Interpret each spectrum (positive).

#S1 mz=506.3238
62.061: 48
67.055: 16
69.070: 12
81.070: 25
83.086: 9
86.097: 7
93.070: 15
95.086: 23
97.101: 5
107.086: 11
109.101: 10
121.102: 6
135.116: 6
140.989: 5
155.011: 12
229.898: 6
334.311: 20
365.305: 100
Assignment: Lipid: LPE 20:2 (C25H48NO7P, [M+H]+). The chain is known only by its carbons and double bonds. RT = 17.2 min.
Peak assignments: m/z 334.311 C22H40NO+; m/z 155.011 C3H8O5P+; m/z 135.116 C10H15+; m/z 121.102 C9H13+; m/z 109.101 C8H13+; m/z 107.086 C8H11+; m/z 97.101 C7H13+; m/z 95.086 C7H11+; m/z 93.070 C7H9+; m/z 83.086 C6H11+; m/z 81.070 C6H9+; m/z 69.070 C5H9+; m/z 67.055 C5H7+; m/z 62.061 C2H8NO+

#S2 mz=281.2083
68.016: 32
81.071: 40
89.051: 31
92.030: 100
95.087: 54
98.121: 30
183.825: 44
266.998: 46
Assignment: No annotation. RT = 18.0 min

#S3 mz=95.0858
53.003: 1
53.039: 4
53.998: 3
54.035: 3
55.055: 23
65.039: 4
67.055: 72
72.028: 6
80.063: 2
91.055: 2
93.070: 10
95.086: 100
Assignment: Ion formula C7H11+; adduct and structure open. Confidence 1.00. RT = 17.6 min.
Peak assignments: m/z 95.086 C7H11+ precursor; m/z 67.055 C5H7+ (loss of C2H4); m/z 65.039 C5H5+ (loss of C2H6); m/z 55.055 C4H7+ (loss of C3H4); m/z 53.039 C4H5+ (loss of C3H6)

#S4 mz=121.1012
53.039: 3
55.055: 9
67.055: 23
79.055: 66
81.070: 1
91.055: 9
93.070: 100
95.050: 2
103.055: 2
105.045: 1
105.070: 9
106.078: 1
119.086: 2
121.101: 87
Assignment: Ion formula C9H13+; adduct and structure open. Confidence 1.00. RT = 18.0 min.
Peak assignments: m/z 121.101 C9H13+ precursor; m/z 105.070 C8H9+ (loss of CH4); m/z 93.070 C7H9+ (loss of C2H4); m/z 91.055 C7H7+ (loss of C2H6); m/z 79.055 C6H7+ (loss of C3H6); m/z 67.055 C5H7+ (loss of C4H6); m/z 55.055 C4H7+ (loss of C5H6)

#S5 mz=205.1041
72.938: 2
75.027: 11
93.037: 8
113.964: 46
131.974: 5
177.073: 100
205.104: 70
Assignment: No confident match or formula. RT = 17.7 min

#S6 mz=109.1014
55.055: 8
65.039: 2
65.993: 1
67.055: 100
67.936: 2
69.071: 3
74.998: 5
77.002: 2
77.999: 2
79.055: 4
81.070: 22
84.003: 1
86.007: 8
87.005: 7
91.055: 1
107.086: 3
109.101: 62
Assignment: Ion formula C8H13+; adduct and structure open. May be an in-source fragment. Confidence 1.00. RT = 18.0 min.
Peak assignments: m/z 109.101 C8H13+ precursor; m/z 81.070 C6H9+ (loss of C2H4); m/z 79.055 C6H7+ (loss of C2H6); m/z 67.055 C5H7+ (loss of C3H6); m/z 55.055 C4H7+ (loss of C4H6)

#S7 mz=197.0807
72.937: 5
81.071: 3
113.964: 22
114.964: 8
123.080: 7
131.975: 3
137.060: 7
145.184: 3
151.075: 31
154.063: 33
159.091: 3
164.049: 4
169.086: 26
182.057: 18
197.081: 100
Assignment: C10H13O4+; most likely C10H12O4 as [M+H]+. No structure assigned. Confidence 0.97. RT = 17.5 min.
Peak assignments: m/z 197.081 C10H13O4+ precursor; m/z 182.057 C9H10O4+•; m/z 169.086 C9H13O3+ (loss of CO); m/z 154.063 C8H10O3+•; m/z 151.075 C9H11O2+ (loss of CH2O2); m/z 137.060 C8H9O2+ (loss of C2H4O2); m/z 123.080 C8H11O+ (loss of C2H2O3); m/z 81.071 C6H9+
Structure candidates for C10H12O4 [M+H]+, most likely first: 4,5-dimethoxy-3,6-dimethylcyclohexa-3,5-diene-1,2-dione, COC1=C(C)C(=O)C(=O)C(C)=C1OC: 6%; Aurantiogliocladin, COC1=C(OC)C(=O)C(C)=C(C)C1=O: 6%; something else: 88%

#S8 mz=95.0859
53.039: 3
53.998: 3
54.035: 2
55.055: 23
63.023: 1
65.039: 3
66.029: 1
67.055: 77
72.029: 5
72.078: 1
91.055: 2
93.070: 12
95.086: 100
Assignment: Ion formula C7H11+; adduct and structure open. Confidence 1.00. RT = 17.2 min.
Peak assignments: m/z 95.086 C7H11+ precursor; m/z 67.055 C5H7+ (loss of C2H4); m/z 55.055 C4H7+ (loss of C3H4)
Structure candidates for C7H12O [M+H-H2O]+, most likely first: 2E,4Z-Heptadien-1-ol, CCC=CC=CCO: 13%; something else: 87%

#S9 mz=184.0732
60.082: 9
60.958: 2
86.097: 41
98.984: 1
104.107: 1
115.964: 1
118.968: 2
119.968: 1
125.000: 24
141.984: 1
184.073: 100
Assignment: Ion formula C5H15NO4P+; adduct and structure open. Confidence 1.00. RT = 17.9 min.
Peak assignments: m/z 184.073 C5H15NO4P+ precursor; m/z 125.000 C2H6O4P+ (loss of C3H9N); m/z 86.097 C5H12N+ (loss of H3PO4); m/z 60.082 C3H10N+

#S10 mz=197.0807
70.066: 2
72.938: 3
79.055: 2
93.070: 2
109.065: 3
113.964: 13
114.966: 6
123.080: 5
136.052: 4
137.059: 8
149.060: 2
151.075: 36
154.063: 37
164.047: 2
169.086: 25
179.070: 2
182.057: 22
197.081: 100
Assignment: C10H13O4+; most likely C10H12O4 as [M+H]+. No structure assigned. Confidence 0.97. RT = 17.8 min.
Peak assignments: m/z 197.081 C10H13O4+ precursor; m/z 182.057 C9H10O4+•; m/z 179.070 C10H11O3+ (loss of H2O); m/z 169.086 C9H13O3+ (loss of CO); m/z 154.063 C8H10O3+•; m/z 151.075 C9H11O2+ (loss of CH2O2); m/z 149.060 C9H9O2+ (loss of CH4O2); m/z 137.059 C8H9O2+ (loss of C2H4O2); m/z 136.052 C8H8O2+•; m/z 123.080 C8H11O+ (loss of C2H2O3); m/z 109.065 C7H9O+ (loss of C3H4O3); m/z 93.070 C7H9+; m/z 79.055 C6H7+
Structure candidates for C10H12O4 [M+H]+, most likely first: 2,6-dimethoxy-3,5-dimethylcyclohexa-2,5-diene-1,4-dione, COC1=C(C)C(=O)C(C)=C(OC)C1=O: 7%; Aurantiogliocladin, COC1=C(OC)C(=O)C(C)=C(C)C1=O: 5%; 4,5-dimethoxy-3,6-dimethylcyclohexa-3,5-diene-1,2-dione, COC1=C(C)C(=O)C(=O)C(C)=C1OC: 4%; something else: 84%

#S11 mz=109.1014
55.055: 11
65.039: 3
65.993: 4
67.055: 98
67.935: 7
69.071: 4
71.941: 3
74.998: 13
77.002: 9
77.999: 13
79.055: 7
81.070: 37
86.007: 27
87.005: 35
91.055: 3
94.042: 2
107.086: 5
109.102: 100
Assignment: Ion formula C8H13+; adduct and structure open. Confidence 1.00. RT = 17.3 min.
Peak assignments: m/z 109.102 C8H13+ precursor; m/z 81.070 C6H9+ (loss of C2H4); m/z 79.055 C6H7+ (loss of C2H6); m/z 69.071 C5H9+ (loss of C3H4); m/z 67.055 C5H7+ (loss of C3H6); m/z 55.055 C4H7+ (loss of C4H6)

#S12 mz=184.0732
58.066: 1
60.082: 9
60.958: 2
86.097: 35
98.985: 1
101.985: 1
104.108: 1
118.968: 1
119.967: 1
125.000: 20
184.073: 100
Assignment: Ion formula C5H15NO4P+; adduct and structure open. May be an in-source fragment. Confidence 1.00. RT = 17.2 min.
Peak assignments: m/z 184.073 C5H15NO4P+ precursor; m/z 125.000 C2H6O4P+ (loss of C3H9N); m/z 86.097 C5H12N+ (loss of H3PO4); m/z 60.082 C3H10N+

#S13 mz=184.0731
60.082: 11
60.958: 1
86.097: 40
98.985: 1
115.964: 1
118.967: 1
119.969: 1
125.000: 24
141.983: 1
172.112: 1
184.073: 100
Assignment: Best structure, with high confidence: Phosphocholine, C[N+](C)(C)CCOP(=O)([O-])O (C5H15NO4P, [M]+). Confidence 0.96. RT = 18.1 min.
Peak assignments: m/z 184.073 C5H15NO4P+ precursor; m/z 125.000 C2H6O4P+ (loss of C3H9N); m/z 86.097 C5H12N+ (loss of H3PO4); m/z 60.082 C3H10N+ protonated trimethylamine
Structure candidates for C5H14NO4P [M]+, most likely first: Phosphocholine, C[N+](C)(C)CCOP(=O)([O-])O: 96%; something else: 4%

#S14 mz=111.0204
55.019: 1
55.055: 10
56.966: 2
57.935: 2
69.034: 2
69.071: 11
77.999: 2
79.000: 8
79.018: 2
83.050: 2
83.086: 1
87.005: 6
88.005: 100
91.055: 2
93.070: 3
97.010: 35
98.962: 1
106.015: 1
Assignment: Unassigned. RT = 17.8 min

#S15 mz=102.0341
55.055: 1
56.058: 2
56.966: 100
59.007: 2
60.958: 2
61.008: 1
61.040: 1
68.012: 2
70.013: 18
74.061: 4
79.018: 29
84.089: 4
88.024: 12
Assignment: No confident match or formula. RT = 17.4 min

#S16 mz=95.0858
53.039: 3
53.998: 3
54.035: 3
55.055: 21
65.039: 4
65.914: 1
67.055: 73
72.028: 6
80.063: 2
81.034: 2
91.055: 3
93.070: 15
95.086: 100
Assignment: Ion formula C7H11+; adduct and structure open. Confidence 1.00. RT = 18.0 min.
Peak assignments: m/z 95.086 C7H11+ precursor; m/z 67.055 C5H7+ (loss of C2H4); m/z 65.039 C5H5+ (loss of C2H6); m/z 55.055 C4H7+ (loss of C3H4)

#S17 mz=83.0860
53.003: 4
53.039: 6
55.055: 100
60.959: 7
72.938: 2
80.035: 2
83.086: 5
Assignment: Not annotated. RT = 17.9 min

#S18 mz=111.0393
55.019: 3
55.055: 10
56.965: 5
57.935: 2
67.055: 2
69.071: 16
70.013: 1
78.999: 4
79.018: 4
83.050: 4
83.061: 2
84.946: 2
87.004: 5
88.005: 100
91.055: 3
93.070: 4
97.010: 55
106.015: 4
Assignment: No confident match or formula. RT = 17.1 min

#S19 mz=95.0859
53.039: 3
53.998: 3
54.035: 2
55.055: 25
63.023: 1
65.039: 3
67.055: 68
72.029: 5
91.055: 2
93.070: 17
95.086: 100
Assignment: Ion formula C7H11+; adduct and structure open. Confidence 1.00. RT = 17.4 min.
Peak assignments: m/z 95.086 C7H11+ precursor; m/z 67.055 C5H7+ (loss of C2H4); m/z 65.039 C5H5+ (loss of C2H6); m/z 55.055 C4H7+ (loss of C3H4); m/z 53.039 C4H5+ (loss of C3H6)
Structure candidates for C7H12O [M+H-H2O]+, most likely first: 2E,4Z-Heptadien-1-ol, CCC=CC=CCO: 13%; something else: 87%

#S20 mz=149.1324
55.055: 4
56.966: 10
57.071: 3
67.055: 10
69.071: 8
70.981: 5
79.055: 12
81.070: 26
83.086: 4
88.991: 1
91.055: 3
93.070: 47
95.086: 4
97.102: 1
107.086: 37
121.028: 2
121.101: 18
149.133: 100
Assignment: Ion formula C11H17+; adduct and structure open. Confidence 1.00. RT = 18.0 min.
Peak assignments: m/z 149.133 C11H17+ precursor; m/z 121.101 C9H13+ (loss of C2H4); m/z 107.086 C8H11+ (loss of C3H6); m/z 95.086 C7H11+ (loss of C4H6); m/z 93.070 C7H9+ (loss of C4H8); m/z 91.055 C7H7+ (loss of C4H10); m/z 83.086 C6H11+ (loss of C5H6); m/z 81.070 C6H9+ (loss of C5H8); m/z 79.055 C6H7+ (loss of C5H10); m/z 69.071 C5H9+ (loss of C6H8); m/z 67.055 C5H7+ (loss of C6H10); m/z 57.071 C4H9+ (loss of C7H8); m/z 55.055 C4H7+ (loss of C7H10)

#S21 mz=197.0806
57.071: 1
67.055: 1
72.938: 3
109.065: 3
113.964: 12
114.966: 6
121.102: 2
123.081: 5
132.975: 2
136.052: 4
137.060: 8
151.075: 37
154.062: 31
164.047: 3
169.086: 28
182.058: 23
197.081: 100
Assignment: C10H13O4+; most likely C10H12O4 as [M+H]+. No structure assigned. Confidence 0.97. RT = 18.1 min.
Peak assignments: m/z 197.081 C10H13O4+ precursor; m/z 182.058 C9H10O4+•; m/z 169.086 C9H13O3+ (loss of CO); m/z 154.062 C8H10O3+•; m/z 151.075 C9H11O2+ (loss of CH2O2); m/z 137.060 C8H9O2+ (loss of C2H4O2); m/z 123.081 C8H11O+ (loss of C2H2O3); m/z 109.065 C7H9O+ (loss of C3H4O3)
Structure candidates for C10H12O4 [M+H]+, most likely first: 2,6-dimethoxy-3,5-dimethylcyclohexa-2,5-diene-1,4-dione, COC1=C(C)C(=O)C(C)=C(OC)C1=O: 7%; Aurantiogliocladin, COC1=C(OC)C(=O)C(C)=C(C)C1=O: 5%; 4,5-dimethoxy-3,6-dimethylcyclohexa-3,5-diene-1,2-dione, COC1=C(C)C(=O)C(=O)C(C)=C1OC: 4%; something else: 84%

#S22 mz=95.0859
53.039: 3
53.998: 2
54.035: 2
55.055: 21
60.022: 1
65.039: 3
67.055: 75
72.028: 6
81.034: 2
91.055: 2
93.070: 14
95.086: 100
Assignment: Ion formula C7H11+; adduct and structure open. Confidence 1.00. RT = 17.0 min.
Peak assignments: m/z 95.086 C7H11+ precursor; m/z 67.055 C5H7+ (loss of C2H4); m/z 65.039 C5H5+ (loss of C2H6); m/z 55.055 C4H7+ (loss of C3H4); m/z 53.039 C4H5+ (loss of C3H6)
Structure candidates for C7H12O [M+H-H2O]+, most likely first: 2E,4Z-Heptadien-1-ol, CCC=CC=CCO: 13%; something else: 87%

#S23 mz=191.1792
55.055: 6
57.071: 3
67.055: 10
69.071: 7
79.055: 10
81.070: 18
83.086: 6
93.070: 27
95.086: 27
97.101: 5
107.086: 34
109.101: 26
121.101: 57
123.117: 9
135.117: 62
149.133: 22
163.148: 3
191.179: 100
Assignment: Ion formula C14H23+; adduct and structure open. Confidence 1.00. RT = 18.0 min.
Peak assignments: m/z 191.179 C14H23+ precursor; m/z 163.148 C12H19+ (loss of C2H4); m/z 149.133 C11H17+ (loss of C3H6); m/z 135.117 C10H15+ (loss of C4H8); m/z 123.117 C9H15+ (loss of C5H8); m/z 121.101 C9H13+ (loss of C5H10); m/z 109.101 C8H13+ (loss of C6H10); m/z 107.086 C8H11+ (loss of C6H12); m/z 97.101 C7H13+ (loss of C7H10); m/z 95.086 C7H11+ (loss of C7H12); m/z 93.070 C7H9+ (loss of C7H14); m/z 83.086 C6H11+; m/z 81.070 C6H9+; m/z 79.055 C6H7+; m/z 69.071 C5H9+; m/z 67.055 C5H7+; m/z 57.071 C4H9+; m/z 55.055 C4H7+

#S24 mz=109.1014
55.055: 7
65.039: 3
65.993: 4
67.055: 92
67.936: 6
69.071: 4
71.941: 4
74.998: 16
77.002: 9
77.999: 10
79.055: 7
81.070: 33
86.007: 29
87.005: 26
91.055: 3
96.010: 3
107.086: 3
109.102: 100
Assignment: Ion formula C8H13+; adduct and structure open. Confidence 1.00. RT = 17.8 min.
Peak assignments: m/z 109.102 C8H13+ precursor; m/z 81.070 C6H9+ (loss of C2H4); m/z 79.055 C6H7+ (loss of C2H6); m/z 69.071 C5H9+ (loss of C3H4); m/z 67.055 C5H7+ (loss of C3H6); m/z 55.055 C4H7+ (loss of C4H6)

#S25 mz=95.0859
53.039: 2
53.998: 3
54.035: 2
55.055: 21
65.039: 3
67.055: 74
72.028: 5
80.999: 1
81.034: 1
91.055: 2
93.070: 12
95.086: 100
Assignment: Ion formula C7H11+; adduct and structure open. Confidence 1.00. RT = 17.8 min.
Peak assignments: m/z 95.086 C7H11+ precursor; m/z 67.055 C5H7+ (loss of C2H4); m/z 65.039 C5H5+ (loss of C2H6); m/z 55.055 C4H7+ (loss of C3H4)
Structure candidates for C7H12O [M+H-H2O]+, most likely first: 2E,4Z-Heptadien-1-ol, CCC=CC=CCO: 13%; something else: 87%

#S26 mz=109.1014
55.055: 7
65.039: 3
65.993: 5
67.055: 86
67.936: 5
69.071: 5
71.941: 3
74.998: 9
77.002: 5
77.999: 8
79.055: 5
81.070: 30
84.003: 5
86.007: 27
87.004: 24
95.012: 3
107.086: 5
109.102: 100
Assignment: Ion formula C8H13+; adduct and structure open. May be an in-source fragment. Confidence 1.00. RT = 17.0 min.
Peak assignments: m/z 109.102 C8H13+ precursor; m/z 81.070 C6H9+ (loss of C2H4); m/z 79.055 C6H7+ (loss of C2H6); m/z 69.071 C5H9+ (loss of C3H4); m/z 67.055 C5H7+ (loss of C3H6); m/z 65.039 C5H5+ (loss of C3H8); m/z 55.055 C4H7+ (loss of C4H6)

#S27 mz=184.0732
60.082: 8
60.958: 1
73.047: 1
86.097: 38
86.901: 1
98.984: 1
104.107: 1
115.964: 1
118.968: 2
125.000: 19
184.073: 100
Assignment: Best structure, with high confidence: Phosphocholine, C[N+](C)(C)CCOP(=O)([O-])O (C5H15NO4P, [M]+). Confidence 0.96. RT = 17.0 min.
Peak assignments: m/z 184.073 C5H15NO4P+ precursor; m/z 125.000 C2H6O4P+ (loss of C3H9N); m/z 86.097 C5H12N+ (loss of H3PO4); m/z 60.082 C3H10N+ protonated trimethylamine
Structure candidates for C5H14NO4P [M]+, most likely first: Phosphocholine, C[N+](C)(C)CCOP(=O)([O-])O: 96%; something else: 4%

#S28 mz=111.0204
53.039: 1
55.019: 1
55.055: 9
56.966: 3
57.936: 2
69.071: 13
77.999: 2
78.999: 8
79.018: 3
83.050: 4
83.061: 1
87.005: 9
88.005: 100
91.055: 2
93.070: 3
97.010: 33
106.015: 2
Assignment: No annotation. RT = 17.6 min

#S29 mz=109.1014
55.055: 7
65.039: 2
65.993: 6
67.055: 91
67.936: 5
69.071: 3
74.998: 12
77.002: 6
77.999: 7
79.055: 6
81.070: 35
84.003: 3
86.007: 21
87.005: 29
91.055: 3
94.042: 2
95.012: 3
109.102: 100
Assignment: Ion formula C8H13+; adduct and structure open. Confidence 1.00. RT = 17.5 min.
Peak assignments: m/z 109.102 C8H13+ precursor; m/z 81.070 C6H9+ (loss of C2H4); m/z 79.055 C6H7+ (loss of C2H6); m/z 67.055 C5H7+ (loss of C3H6); m/z 55.055 C4H7+ (loss of C4H6)

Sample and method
Organism: Caenorhabditis elegans
Instrument: Q Exactive HF
Study design: Comparative metabolomics of C. elegans mutants lacking lysosome-related organelles (glo-1) or carboxylesterases (cest genes) against wild type, to find which modular ascarosides and glucosides depend on them. Worm body (endo) and spent medium (exo) extracts were analysed.
Run details: material: spent medium (exo-metabolome); genotype: wild type (N2); method: MS2 acquisition: top5
Study: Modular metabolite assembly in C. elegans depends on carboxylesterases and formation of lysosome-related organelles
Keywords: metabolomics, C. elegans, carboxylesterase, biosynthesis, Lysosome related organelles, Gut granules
